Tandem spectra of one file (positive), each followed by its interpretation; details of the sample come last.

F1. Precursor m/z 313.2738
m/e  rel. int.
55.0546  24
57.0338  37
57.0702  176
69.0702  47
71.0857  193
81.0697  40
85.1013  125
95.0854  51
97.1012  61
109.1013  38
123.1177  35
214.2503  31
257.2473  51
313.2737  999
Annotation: Composition C19H37O3+; not identified further. Class: Glycerolipids. Possibly formed in the source. Estimated probability 1.00.
Assigned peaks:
  313.2737 precursor
  257.2473 C16H33O2+
  123.1177 C9H15+
  109.1013 C8H13+
  97.1012 C7H13+
  95.0854 C7H11+
  85.1013 C6H13+
  81.0697 C6H9+
  71.0857 C5H11+
  69.0702 C5H9+
  57.0702 C4H9+
  57.0338 C3H5O+
  55.0546 C4H7+

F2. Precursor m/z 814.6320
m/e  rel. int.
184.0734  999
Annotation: C46H89NO8P+; most likely C46H88NO8P as [M+H]+. No structure assigned. Class: Glycerophospholipids. Estimated probability 1.00.
Assigned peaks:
  184.0734 C5H15NO4P+

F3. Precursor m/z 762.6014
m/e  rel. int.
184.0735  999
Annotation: C42H85NO8P+; most likely C42H84NO8P as [M+H]+. No structure assigned. Class: Glycerophospholipids. Estimated probability 1.00.
Assigned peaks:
  184.0735 C5H15NO4P+

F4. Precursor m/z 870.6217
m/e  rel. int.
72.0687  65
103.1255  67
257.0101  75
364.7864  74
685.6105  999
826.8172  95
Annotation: Level 3: PS 42:3 | C48H88NO10P | [M+H]+. Only the total of carbons and double bonds is known.
Assigned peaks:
  685.6105 C45H81O4+

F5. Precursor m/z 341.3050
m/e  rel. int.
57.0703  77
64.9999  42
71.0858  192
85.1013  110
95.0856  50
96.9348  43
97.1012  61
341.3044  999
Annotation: Composition C21H41O3+; not identified further. Class: Glycerolipids. Possibly formed in the source. Estimated probability 1.00.
Assigned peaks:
  341.3044 precursor
  97.1012 C7H13+
  95.0856 C7H11+
  85.1013 C6H13+
  71.0858 C5H11+
  57.0703 C4H9+

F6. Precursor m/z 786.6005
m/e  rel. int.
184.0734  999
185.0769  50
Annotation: Composition C44H85NO8P+; not identified further. Class: Glycerophospholipids. Estimated probability 1.00.
Assigned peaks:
  184.0734 C5H15NO4P+

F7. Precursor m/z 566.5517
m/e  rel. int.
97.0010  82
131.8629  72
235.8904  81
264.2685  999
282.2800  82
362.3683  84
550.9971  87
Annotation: Cer 18:1;O2/18:0, C36H71NO3, [M+H]+; ceramide by its class-specific fragments. Double-bond positions are not determined.
Assigned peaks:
  282.2800 C18H36NO+
  264.2685 C18H34N+

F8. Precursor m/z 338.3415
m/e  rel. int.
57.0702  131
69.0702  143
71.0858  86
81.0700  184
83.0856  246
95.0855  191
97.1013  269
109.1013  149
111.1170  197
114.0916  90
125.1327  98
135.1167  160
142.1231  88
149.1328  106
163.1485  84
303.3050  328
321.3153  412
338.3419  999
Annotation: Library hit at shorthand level: FA 22:1 amide | C22H43NO | [M+H]+. (fatty acid amide).
Assigned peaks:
  338.3419 precursor
  321.3153 C22H41O+
  303.3050 C22H39+
  163.1485 C12H19+
  149.1328 C11H17+
  142.1231 C8H16NO+
  135.1167 C10H15+
  125.1327 C9H17+
  114.0916 C6H12NO+
  111.1170 C8H15+
  109.1013 C8H13+
  97.1013 C7H13+
  95.0855 C7H11+
  83.0856 C6H11+
  81.0700 C6H9+
  71.0858 C5H11+
  69.0702 C5H9+
  57.0702 C4H9+

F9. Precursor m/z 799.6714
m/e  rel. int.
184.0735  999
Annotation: Lipid SM 41:2;O2 (C46H91N2O6P, [M+H]+); chains and positions are not fixed. Estimated probability 1.00.
Assigned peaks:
  184.0735 C5H15NO4P+

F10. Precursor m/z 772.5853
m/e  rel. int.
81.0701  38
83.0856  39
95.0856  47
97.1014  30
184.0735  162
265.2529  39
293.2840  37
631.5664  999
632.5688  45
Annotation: Composition C43H83NO8P+; not identified further. Class: Glycerophospholipids. Estimated probability 1.00.
Assigned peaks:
  631.5664 C41H75O4+
  184.0735 C5H15NO4P+
  95.0856 C7H11+

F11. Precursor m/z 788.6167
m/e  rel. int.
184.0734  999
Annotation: C44H87NO8P+; most likely C44H86NO8P as [M+H]+. No structure assigned. Class: Glycerophospholipids. Estimated probability 0.95.
Assigned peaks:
  184.0734 C5H15NO4P+

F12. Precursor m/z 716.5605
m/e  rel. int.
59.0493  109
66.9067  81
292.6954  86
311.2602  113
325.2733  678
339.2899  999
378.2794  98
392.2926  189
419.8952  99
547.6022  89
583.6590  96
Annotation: C40H79NO7P+; most likely C40H78NO7P as [M+H]+. No structure assigned. Class: Glycerophospholipids. Estimated probability 0.95.
Assigned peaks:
  392.2926 C20H43NO4P+
  378.2794 C26H36NO+
  339.2899 C21H39O3+
  325.2733 C20H37O3+
  311.2602 C22H33N+•
  59.0493 C3H7O+

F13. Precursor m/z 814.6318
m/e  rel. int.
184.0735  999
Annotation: Lipid PC 38:2 (C46H88NO8P, [M+H]+); chains and positions are not fixed. Estimated probability 0.96.
Assigned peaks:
  184.0735 C5H15NO4P+

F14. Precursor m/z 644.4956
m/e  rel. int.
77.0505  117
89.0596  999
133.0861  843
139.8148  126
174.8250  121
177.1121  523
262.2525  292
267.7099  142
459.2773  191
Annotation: Composition C32H70NO11+; not identified further. Class: Organooxygen compounds. Estimated probability 0.96.
Assigned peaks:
  262.2525 C18H32N+
  177.1121 C8H17O4+
  133.0861 C6H13O3+
  89.0596 C4H9O2+

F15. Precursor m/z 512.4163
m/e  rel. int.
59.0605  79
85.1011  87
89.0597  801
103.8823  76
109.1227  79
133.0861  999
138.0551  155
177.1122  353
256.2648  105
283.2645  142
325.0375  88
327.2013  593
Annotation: C26H58NO8+; most likely C26H54O8 as [M+NH4]+. No structure assigned. Class: Organooxygen compounds. Estimated probability 0.93.
Assigned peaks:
  327.2013 C14H31O8+
  256.2648 C16H34NO+
  177.1122 C8H17O4+
  133.0861 C6H13O3+
  89.0597 C4H9O2+
  85.1011 C6H13+
Structure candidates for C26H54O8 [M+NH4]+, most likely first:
  0.30 Dodecylheptaglycol, CCCCCCCCCCCCOCCOCCOCCOCCOCCOCCOCCO
  0.05 CCCCCCCCCCC(C)OCCOCCOCCOCCOCCOCCOCCO (in silico)
  0.65 something else

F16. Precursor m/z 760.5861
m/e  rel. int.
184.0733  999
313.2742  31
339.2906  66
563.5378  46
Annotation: [M+H]+ of PC 34:1, C42H82NO8P (rule-based lipid annotation).
Assigned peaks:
  563.5378 C37H71O3+
  339.2906 C21H39O3+
  184.0733 C5H15NO4P+

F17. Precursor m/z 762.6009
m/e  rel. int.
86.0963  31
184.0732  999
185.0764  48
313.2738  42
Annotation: C42H85NO8P+; most likely C42H84NO8P as [M+H]+. No structure assigned. Class: Glycerophospholipids. Estimated probability 1.00.
Assigned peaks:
  313.2738 C19H37O3+
  184.0732 C5H15NO4P+

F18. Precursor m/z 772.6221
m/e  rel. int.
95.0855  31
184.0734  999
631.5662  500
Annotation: Level 3: PC O-36:2 | C44H86NO7P | [M+H]+. Only the total of carbons and double bonds is known.
Assigned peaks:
  631.5662 C41H75O4+
  184.0734 C5H15NO4P+

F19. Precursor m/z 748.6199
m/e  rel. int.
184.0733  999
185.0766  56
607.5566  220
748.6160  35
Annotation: ether phosphatidylcholine; PC O-34:0; C42H86NO7P; [M+H]+. Only the total of carbons and double bonds is known.
Assigned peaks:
  748.6160 precursor
  184.0733 C5H15NO4P+

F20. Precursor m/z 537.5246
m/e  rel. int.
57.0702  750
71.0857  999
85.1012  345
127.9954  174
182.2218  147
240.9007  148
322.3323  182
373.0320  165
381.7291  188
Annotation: Composition C35H69O3+; not identified further. Another ion of the same compound would help confirm this. Estimated probability 0.98.
Assigned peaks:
  85.1012 C6H13+
  71.0857 C5H11+
  57.0702 C4H9+

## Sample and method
Organism: Homo sapiens
MS platform: Thermo Q Exactive Orbitrap
Preparation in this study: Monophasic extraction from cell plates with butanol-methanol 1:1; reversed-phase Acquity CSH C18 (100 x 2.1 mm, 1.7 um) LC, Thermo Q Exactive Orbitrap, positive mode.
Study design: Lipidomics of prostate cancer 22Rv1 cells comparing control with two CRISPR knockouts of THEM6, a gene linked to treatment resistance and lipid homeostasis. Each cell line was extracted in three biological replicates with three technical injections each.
Genotype: THEM6 knockout 1 (CRISPR)
Extract: butanol-methanol 1:1
Strain: 22Rv1
Material: prostate cancer cells
Project: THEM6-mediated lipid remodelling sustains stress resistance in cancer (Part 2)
